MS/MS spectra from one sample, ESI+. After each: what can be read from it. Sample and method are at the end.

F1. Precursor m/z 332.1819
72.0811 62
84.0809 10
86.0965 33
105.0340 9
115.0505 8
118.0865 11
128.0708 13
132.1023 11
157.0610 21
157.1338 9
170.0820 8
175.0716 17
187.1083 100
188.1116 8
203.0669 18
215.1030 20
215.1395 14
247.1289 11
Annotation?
Ion C14H26N3O6+, likely [M+H]+ of C14H25N3O6; structure open. RT 74 s.
Candidates for C14H25N3O6 [M+H]+, with the chance of each: 0.05 Val-Asp-Val, CC(C)C(N)C(=O)NC(CC(=O)O)C(=O)NC(C(=O)O)C(C)C | 0.05 Asp-Val-Val, CC(C)C(NC(=O)C(NC(=O)C(N)CC(=O)O)C(C)C)C(=O)O | 0.90 not listed
Fragment ions: 247.1289 = C10H19N2O5+ (loss of C4H7NO) | 215.1395 = C10H19N2O3+ | 215.1030 = C9H15N2O4+ | 203.0669 = C7H11N2O5+ | 187.1083 = C8H15N2O3+ | 175.0716 = C6H11N2O4+ | 170.0820 = C8H12NO3+ | 157.1338 = C8H17N2O+ | 157.0610 = C6H9N2O3+ | 132.1023 = C6H14NO2+ | 128.0708 = C6H10NO2+ | 118.0865 = C5H12NO2+ | 115.0505 = C4H7N2O2+ | 105.0340 = C7H5O+ | 86.0965 = C5H12N+ | 84.0809 = C5H10N+ | 72.0811 = C4H10N+

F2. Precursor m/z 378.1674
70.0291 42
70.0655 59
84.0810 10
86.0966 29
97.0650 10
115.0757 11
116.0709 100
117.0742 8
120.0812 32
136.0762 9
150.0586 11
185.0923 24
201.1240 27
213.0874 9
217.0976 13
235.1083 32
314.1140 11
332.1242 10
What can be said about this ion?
Ion C18H24N3O6+, likely [M+H]+ of C18H23N3O6; structure open. RT 144 s.
Candidates for C18H23N3O6 [M+H]+, with the chance of each: 0.43 Asp-Phe-Pro, NC(CC(=O)O)C(=O)NC(Cc1ccccc1)C(=O)N1CCCC1C(=O)O | 0.57 not listed
Fragment ions: 332.1242 = C16H18N3O5+ (loss of C2H6O) | 314.1140 = C16H16N3O4+ (loss of C2H8O2) | 235.1083 = C12H15N2O3+ | 217.0976 = C12H13N2O2+ | 213.0874 = C9H13N2O4+ | 201.1240 = C9H17N2O3+ | 185.0923 = C8H13N2O3+ | 136.0762 = C8H10NO+ | 120.0812 = C8H10N+ | 116.0709 = C5H10NO2+ | 115.0757 = C6H11O2+ | 97.0650 = C6H9O+ | 86.0966 = C5H12N+ | 84.0810 = C5H10N+ | 70.0655 = C4H8N+ | 70.0291 = C3H4NO+

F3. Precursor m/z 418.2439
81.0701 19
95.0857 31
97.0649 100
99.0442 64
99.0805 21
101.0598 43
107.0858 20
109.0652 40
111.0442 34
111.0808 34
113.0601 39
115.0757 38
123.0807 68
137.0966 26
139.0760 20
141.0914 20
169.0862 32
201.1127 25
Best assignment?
Best ion formula, uncertain: C20H36NO8+. RT 202 s.
Fragment ions: 201.1127 = C10H17O4+ | 169.0862 = C9H13O3+ | 141.0914 = C8H13O2+ | 139.0760 = C8H11O2+ | 137.0966 = C9H13O+ | 123.0807 = C8H11O+ | 115.0757 = C6H11O2+ | 113.0601 = C6H9O2+ | 111.0808 = C7H11O+ | 111.0442 = C6H7O2+ | 109.0652 = C7H9O+ | 107.0858 = C8H11+ | 101.0598 = C5H9O2+ | 99.0805 = C6H11O+ | 99.0442 = C5H7O2+ | 97.0649 = C6H9O+ | 95.0857 = C7H11+ | 81.0701 = C6H9+

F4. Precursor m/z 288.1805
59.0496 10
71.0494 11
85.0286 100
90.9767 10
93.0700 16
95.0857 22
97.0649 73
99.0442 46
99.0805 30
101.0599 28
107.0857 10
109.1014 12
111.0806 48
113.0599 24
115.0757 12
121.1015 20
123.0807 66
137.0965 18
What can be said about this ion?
Lipid: CAR 7:1;O (C14H25NO5, [M+H]+). RT 206 s.
Fragment ions: 137.0965 = C9H13O+ | 123.0807 = C8H11O+ | 121.1015 = C9H13+ | 115.0757 = C6H11O2+ | 113.0599 = C6H9O2+ | 111.0806 = C7H11O+ | 109.1014 = C8H13+ | 107.0857 = C8H11+ | 101.0599 = C5H9O2+ | 99.0805 = C6H11O+ | 99.0442 = C5H7O2+ | 97.0649 = C6H9O+ | 95.0857 = C7H11+ | 93.0700 = C7H9+ | 85.0286 = C4H5O2+ | 71.0494 = C4H7O+ | 59.0496 = C3H7O+

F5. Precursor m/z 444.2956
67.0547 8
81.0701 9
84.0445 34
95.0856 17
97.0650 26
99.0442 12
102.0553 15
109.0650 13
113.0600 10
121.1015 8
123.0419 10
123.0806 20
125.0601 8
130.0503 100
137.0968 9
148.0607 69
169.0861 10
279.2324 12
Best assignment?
Ion C23H42NO7+, likely [M+H]+ of C23H41NO7; structure open. Class: Carboxylic acids and derivatives. RT 237 s.
Candidates for C23H41NO7 [M+H]+, with the chance of each: 0.26 2-(17-carboxyheptadecanoylamino)pentanedioic acid, O=C(O)CCCCCCCCCCCCCCCCC(=O)NC(CCC(=O)O)C(=O)O | 0.04 O=C(O)CCC(NC(=O)CCCCCCCC1OC1CCCCCCCCO)C(=O)O (in silico) | 0.70 not listed
Fragment ions: 279.2324 = C18H31O2+ | 169.0861 = C9H13O3+ | 148.0607 = C5H10NO4+ | 137.0968 = C9H13O+ | 130.0503 = C5H8NO3+ | 125.0601 = C7H9O2+ | 123.0806 = C8H11O+ | 121.1015 = C9H13+ | 113.0600 = C6H9O2+ | 109.0650 = C7H9O+ | 102.0553 = C4H8NO2+ | 99.0442 = C5H7O2+ | 97.0650 = C6H9O+ | 95.0856 = C7H11+ | 84.0445 = C4H6NO+ | 81.0701 = C6H9+ | 67.0547 = C5H7+

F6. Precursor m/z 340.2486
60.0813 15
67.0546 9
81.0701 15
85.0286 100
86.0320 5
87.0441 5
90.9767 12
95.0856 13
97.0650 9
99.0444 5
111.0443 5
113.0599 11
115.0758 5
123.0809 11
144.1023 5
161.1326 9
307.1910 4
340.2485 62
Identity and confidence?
Lipid: CAR 12:2 (C19H33NO4, [M+H]+). RT 246 s.
Fragment ions: 340.2485 = C19H34NO4+ precursor | 161.1326 = C12H17+ | 144.1023 = C7H14NO2+ | 123.0809 = C8H11O+ | 115.0758 = C6H11O2+ | 113.0599 = C6H9O2+ | 111.0443 = C6H7O2+ | 99.0444 = C5H7O2+ | 97.0650 = C6H9O+ | 95.0856 = C7H11+ | 87.0441 = C4H7O2+ | 85.0286 = C4H5O2+ | 81.0701 = C6H9+ | 67.0546 = C5H7+ | 60.0813 = C3H10N+

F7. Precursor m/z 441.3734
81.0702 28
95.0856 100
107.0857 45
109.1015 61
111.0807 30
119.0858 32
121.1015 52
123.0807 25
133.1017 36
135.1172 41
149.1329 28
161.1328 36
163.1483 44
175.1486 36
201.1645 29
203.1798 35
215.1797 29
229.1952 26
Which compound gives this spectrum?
Composition C30H49O2+; not identified further. Class: Prenol lipids. RT 260 s.
Fragment ions: 229.1952 = C17H25+ | 215.1797 = C16H23+ | 203.1798 = C15H23+ | 201.1645 = C15H21+ | 175.1486 = C13H19+ | 163.1483 = C12H19+ | 161.1328 = C12H17+ | 149.1329 = C11H17+ | 135.1172 = C10H15+ | 133.1017 = C10H13+ | 123.0807 = C8H11O+ | 121.1015 = C9H13+ | 119.0858 = C9H11+ | 111.0807 = C7H11O+ | 109.1015 = C8H13+ | 107.0857 = C8H11+ | 95.0856 = C7H11+ | 81.0702 = C6H9+

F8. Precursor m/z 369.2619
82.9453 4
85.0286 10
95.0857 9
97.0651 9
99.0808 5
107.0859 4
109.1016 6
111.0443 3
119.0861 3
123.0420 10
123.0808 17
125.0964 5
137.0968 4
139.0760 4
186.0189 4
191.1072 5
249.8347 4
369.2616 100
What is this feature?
Ion C19H38NaO5+, likely [M+Na]+ of C19H38O5; structure open. Class: Fatty Acyls. This ion alone may not settle the call. RT 262 s.
Fragment ions: 369.2616 = C19H38NaO5+ precursor | 139.0760 = C8H11O2+ | 137.0968 = C9H13O+ | 125.0964 = C8H13O+ | 123.0808 = C8H11O+ | 123.0420 = C5H8NaO2+ | 119.0861 = C9H11+ | 111.0443 = C6H7O2+ | 109.1016 = C8H13+ | 107.0859 = C8H11+ | 99.0808 = C6H11O+ | 97.0651 = C6H9O+ | 95.0857 = C7H11+ | 85.0286 = C4H5O2+

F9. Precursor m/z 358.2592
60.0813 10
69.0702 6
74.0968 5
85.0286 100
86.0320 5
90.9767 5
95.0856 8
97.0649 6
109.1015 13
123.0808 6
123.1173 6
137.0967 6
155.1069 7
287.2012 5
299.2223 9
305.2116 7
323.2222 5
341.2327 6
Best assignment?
Lipid: CAR 12:1;O (C19H35NO5, [M+H]+). Only the carbons, unsaturation and extra oxygens of the chain are known. RT 274 s.
Fragment ions: 341.2327 = C19H33O5+ (loss of NH3) | 323.2222 = C19H31O4+ (loss of H2O + NH3) | 305.2116 = C19H29O3+ (loss of 2 H2O + NH3) | 299.2223 = C17H31O4+ (loss of C2H5NO) | 287.2012 = C19H27O2+ (loss of H9NO3) | 155.1069 = C9H15O2+ | 137.0967 = C9H13O+ | 123.1173 = C9H15+ | 123.0808 = C8H11O+ | 109.1015 = C8H13+ | 97.0649 = C6H9O+ | 95.0856 = C7H11+ | 85.0286 = C4H5O2+ | 74.0968 = C4H12N+ | 69.0702 = C5H9+ | 60.0813 = C3H10N+

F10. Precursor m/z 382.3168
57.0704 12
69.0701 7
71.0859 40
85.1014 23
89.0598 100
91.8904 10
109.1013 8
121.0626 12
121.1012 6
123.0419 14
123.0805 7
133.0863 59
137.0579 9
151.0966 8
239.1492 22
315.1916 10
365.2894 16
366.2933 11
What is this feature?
Ion C19H44NO6+, likely [M+NH4]+ of C19H40O6; structure open. RT 303 s.
Candidates for C19H40O6 [M+NH4]+, with the chance of each: 0.41 3,6,9,12,15-Pentaoxatetracosan-1-ol, CCCCCCCCCOCCOCCOCCOCCOCCO | 0.12 CCC(C)CCCCCOCCOCCOCCOCCOCCO | 0.06 CC(C)CCCCCCOCCOCCOCCOCCOCCO | 0.04 CCCC(C)CCCCOCCOCCOCCOCCOCCO | 0.03 CCCCCC(C)CCOCCOCCOCCOCCOCCO | 0.34 not listed
Fragment ions: 365.2894 = C19H41O6+ (loss of NH3) | 239.1492 = C10H23O6+ | 151.0966 = C6H15O4+ | 133.0863 = C6H13O3+ | 123.0805 = C8H11O+ | 121.1012 = C9H13+ | 109.1013 = C8H13+ | 89.0598 = C4H9O2+ | 85.1014 = C6H13+ | 71.0859 = C5H11+ | 69.0701 = C5H9+ | 57.0704 = C4H9+

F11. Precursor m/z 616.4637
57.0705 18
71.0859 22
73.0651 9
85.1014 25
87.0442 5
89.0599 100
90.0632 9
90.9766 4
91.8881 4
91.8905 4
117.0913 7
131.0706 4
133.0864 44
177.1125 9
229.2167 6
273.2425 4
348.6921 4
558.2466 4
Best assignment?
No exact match. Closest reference: Polidocanol, CCCCCCCCCCCCOCCOCCOCCOCCOCCOCCOCCOCCOCCO ([M+NH4]+ 600.4681), shifted by +15.9949 (+O). So [M+NH4]+ of C30H62O11. Treat the relationship as a lead only. RT 319 s.
Fragment ions: 273.2425 = C16H33O3+ | 229.2167 = C14H29O2+ | 177.1125 = C8H17O4+ | 133.0864 = C6H13O3+ | 131.0706 = C6H11O3+ | 117.0913 = C6H13O2+ | 89.0599 = C4H9O2+ | 87.0442 = C4H7O2+ | 85.1014 = C6H13+ | 73.0651 = C4H9O+ | 71.0859 = C5H11+ | 57.0705 = C4H9+

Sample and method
Organism or sample type: Mus musculus
Acquired on: Q Exactive
Treatment: mono-colonized with Bacteroides salanitronis
Material: feces
Dataset: Mono-Colonized GF Reporter Mice
Tags: Germ-free, Mouse
